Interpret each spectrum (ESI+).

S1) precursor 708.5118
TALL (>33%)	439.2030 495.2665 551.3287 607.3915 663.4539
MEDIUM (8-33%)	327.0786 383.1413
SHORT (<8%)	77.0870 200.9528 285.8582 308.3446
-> Unknown. Eluted at 10.0 min.

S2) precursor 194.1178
TALL (>33%)	135.0442 [C8H7O2+ (loss of C3H9N)] 194.1176 [C11H16NO2+ precursor]
MEDIUM (8-33%)	136.0868 153.1133
SHORT (<8%)	84.0560 107.0496 [C7H7O+ (loss of C4H9NO)] 109.0761 110.0718 111.0922 112.0873 135.0918 151.0980 152.0817 152.0934 152.1180 153.0770 177.1133
-> Ion formula C11H16NO2+; adduct and structure open. Eluted at 10.3 min.

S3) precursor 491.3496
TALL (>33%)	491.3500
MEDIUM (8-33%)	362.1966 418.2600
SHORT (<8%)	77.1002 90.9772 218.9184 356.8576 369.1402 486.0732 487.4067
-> No confident match or formula. Eluted at 10.5 min.

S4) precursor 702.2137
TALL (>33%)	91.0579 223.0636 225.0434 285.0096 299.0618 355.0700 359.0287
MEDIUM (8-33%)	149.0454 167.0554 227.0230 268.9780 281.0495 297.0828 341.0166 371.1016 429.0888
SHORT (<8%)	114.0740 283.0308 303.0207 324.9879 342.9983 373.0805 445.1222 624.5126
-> Unassigned. Eluted at 10.7 min.

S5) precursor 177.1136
TALL (>33%)	136.0878 [C7H10N3+ (loss of C2H3N)] 177.1136 [C9H13N4+ precursor]
MEDIUM (8-33%)	95.0610 [C5H7N2+ (loss of C4H6N2)] 97.0767 [C5H9N2+ (loss of C4H4N2)] 109.0767 [C6H9N2+ (loss of C3H4N2)] 122.0715 [C6H8N3+ (loss of C3H5N)] 134.0714 [C7H8N3+ (loss of C2H5N)] 135.0655 135.0763 137.0948 [C7H11N3+•] 150.1024 [C8H12N3+ (loss of HCN)] 160.0866 [C9H10N3+ (loss of NH3)]
SHORT (<8%)	81.0454 [C4H5N2+ (loss of C5H8N2)] 82.0657 [C5H8N+ (loss of C4H5N3)] 83.0567 83.0611 [C4H7N2+ (loss of C5H6N2)] 93.0453 [C5H5N2+ (loss of C4H8N2)] 94.0534 94.0658 [C6H8N+ (loss of C3H5N3)] 96.0688 107.0611 [C6H7N2+ (loss of C3H6N2)] 108.0561 [C5H6N3+ (loss of C4H7N)] 110.0717 [C5H8N3+ (loss of C4H5N)] 111.0923 [C6H11N2+ (loss of C3H2N2)] 119.0609 [C7H7N2+ (loss of C2H6N2)] 120.0559 [C6H6N3+ (loss of C3H7N)] 121.0765 [C7H9N2+ (loss of C2H4N2)] 135.0919 [C8H11N2+ (loss of CH2N2)]
-> Ion formula C9H13N4+; adduct and structure open. Eluted at 10.7 min.

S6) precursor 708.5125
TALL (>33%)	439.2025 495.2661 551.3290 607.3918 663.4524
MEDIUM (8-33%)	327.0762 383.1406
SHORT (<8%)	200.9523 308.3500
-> No annotation. Eluted at 10.1 min.

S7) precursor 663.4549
TALL (>33%)	383.1406 [C22H24O4P+] 439.2033 [C26H32O4P+] 495.2661 [C30H40O4P+ (loss of C12H24)] 551.3280 [C34H48O4P+ (loss of C8H16)]
MEDIUM (8-33%)	327.0778 607.3913 [C38H56O4P+ (loss of C4H8)]
SHORT (<8%)	251.0477 308.3405 308.3714 663.4534 [C42H64O4P+ precursor]
-> Tentative: Tris(2,4-di-tert-butylphenyl)phosphate (C42H63O4P, [M+H]+), c1c(C(C)(C)C)ccc(OP(=O)(Oc2ccc(C(C)(C)C)cc2C(C)(C)C)Oc2ccc(C(C)(C)C)cc2C(C)(C)C)c1C(C)(C)C, or a close isomer. Eluted at 10.3 min.

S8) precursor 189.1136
TALL (>33%)	148.0870 [C8H10N3+ (loss of C2H3N)] 189.1137 [C10H13N4+ precursor]
MEDIUM (8-33%)	107.0608 [C6H7N2+ (loss of C4H6N2)] 172.0870 [C10H10N3+ (loss of NH3)]
SHORT (<8%)	80.0499 95.0614 121.0763 [C7H9N2+ (loss of C3H4N2)] 134.0714 136.0871 147.0665 [C7H7N4+ (loss of C3H6)] 149.0950 162.1022
-> Ion formula C10H13N4+; adduct and structure open. Eluted at 10.7 min.

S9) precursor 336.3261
TALL (>33%)	81.0705 [C6H9+] 83.0862 [C6H11+] 95.0861 [C7H11+] 97.1016 [C7H13+] 109.1015 [C8H13+] 121.1014 [C9H13+] 123.1172 [C9H15+] 319.2996 [C22H39O+ (loss of NH3)]
MEDIUM (8-33%)	79.0548 [C6H7+] 90.9771 93.0702 [C7H9+] 97.0654 [C6H9O+] 100.0763 [C5H10NO+] 105.0704 [C8H9+] 107.0863 [C8H11+] 111.0811 [C7H11O+] 111.1173 [C8H15+] 114.0916 [C6H12NO+] 119.0859 [C9H11+] 133.1017 [C10H13+] 135.1170 [C10H15+] 137.1327 [C10H17+ (loss of C12H25NO)] 149.1328 [C11H17+ (loss of C11H25NO)] 158.9642 161.1327 [C12H17+ (loss of C10H25NO)] 175.1482 [C13H19+ (loss of C9H23NO)] 301.2888 [C22H37+ (loss of H2O + NH3)] 336.3265 [C22H42NO+ precursor]
-> Ion C22H42NO+, likely [M+H]+ of C22H41NO; structure open. Eluted at 9.7 min.

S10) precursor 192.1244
TALL (>33%)	110.0718 [C5H8N3+ (loss of C4H6N2)] 149.0822 [C7H9N4+ (loss of C2H5N)] 151.0980 [C7H11N4+ (loss of C2H3N)] 192.1247 [C9H14N5+ precursor]
MEDIUM (8-33%)	83.0610 [C4H7N2+ (loss of C5H7N3)] 108.0562 [C5H6N3+ (loss of C4H8N2)] 109.0765 [C6H9N2+ (loss of C3H5N3)] 111.0795 112.0873 [C5H10N3+ (loss of C4H4N2)] 119.0495 122.0716 [C6H8N3+ (loss of C3H6N2)] 124.0874 [C6H10N3+ (loss of C3H4N2)] 134.0715 [C7H8N3+ (loss of C2H6N2)] 138.1026 [C7H12N3+ (loss of C2H2N2)] 150.0896 [C7H10N4+•] 150.1027 [C8H12N3+ (loss of CH2N2)] 152.1059 [C7H12N4+•] 165.1136 [C8H13N4+ (loss of HCN)] 175.0979 [C9H11N4+ (loss of NH3)]
SHORT (<8%)	81.0454 [C4H5N2+ (loss of C5H9N3)] 95.0610 [C5H7N2+ (loss of C4H7N3)] 97.0765 [C5H9N2+ (loss of C4H5N3)] 98.0719 [C4H8N3+ (loss of C5H6N2)] 107.0607 [C6H7N2+ (loss of C3H7N3)] 125.0826 [C5H9N4+ (loss of C4H5N)] 136.0872 [C7H10N3+ (loss of C2H4N2)] 148.0869 [C8H10N3+ (loss of CH4N2)] 150.0662
-> Ion formula C9H14N5+; adduct and structure open. Eluted at 10.8 min.

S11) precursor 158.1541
TALL (>33%)	87.0559 102.0918 [C5H12NO+ (loss of C4H8)] 158.1540 [C9H20NO+ precursor]
SHORT (<8%)	77.0937 77.0980 87.0922 98.0717 99.0556 99.0921 100.0762 [C5H10NO+ (loss of C4H10)] 116.0824 141.1023
-> Ion C9H20NO+, likely [M+H]+ of C9H19NO; structure open. Eluted at 10.6 min.

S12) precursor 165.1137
TALL (>33%)	83.0610 [C4H7N2+ (loss of C4H6N2)] 107.0608 [C6H7N2+ (loss of C2H6N2)] 124.0872 [C6H10N3+ (loss of C2H3N)] 148.0870 [C8H10N3+ (loss of NH3)] 165.1137 [C8H13N4+ precursor]
MEDIUM (8-33%)	122.0716 [C6H8N3+ (loss of C2H5N)]
SHORT (<8%)	80.0499 81.0455 [C4H5N2+ (loss of C4H8N2)] 82.0656 97.0767 [C5H9N2+ (loss of C3H4N2)] 98.0717 [C4H8N3+ (loss of C4H5N)] 110.0716 123.0667 [C5H7N4+ (loss of C3H6)] 123.0793 123.0920 [C7H11N2+ (loss of CH2N2)] 124.0505 125.0951 138.1025 [C7H12N3+ (loss of HCN)]
-> Ion formula C8H13N4+; adduct and structure open. Eluted at 10.3 min.

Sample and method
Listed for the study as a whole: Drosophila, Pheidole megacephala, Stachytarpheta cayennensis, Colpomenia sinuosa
MS platform: Q Exactive
Preparation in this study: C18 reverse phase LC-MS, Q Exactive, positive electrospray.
Extract: methanol-water (7:3)
Latitude and longitude as deposited: 21.64 N, 158.06 W
Method: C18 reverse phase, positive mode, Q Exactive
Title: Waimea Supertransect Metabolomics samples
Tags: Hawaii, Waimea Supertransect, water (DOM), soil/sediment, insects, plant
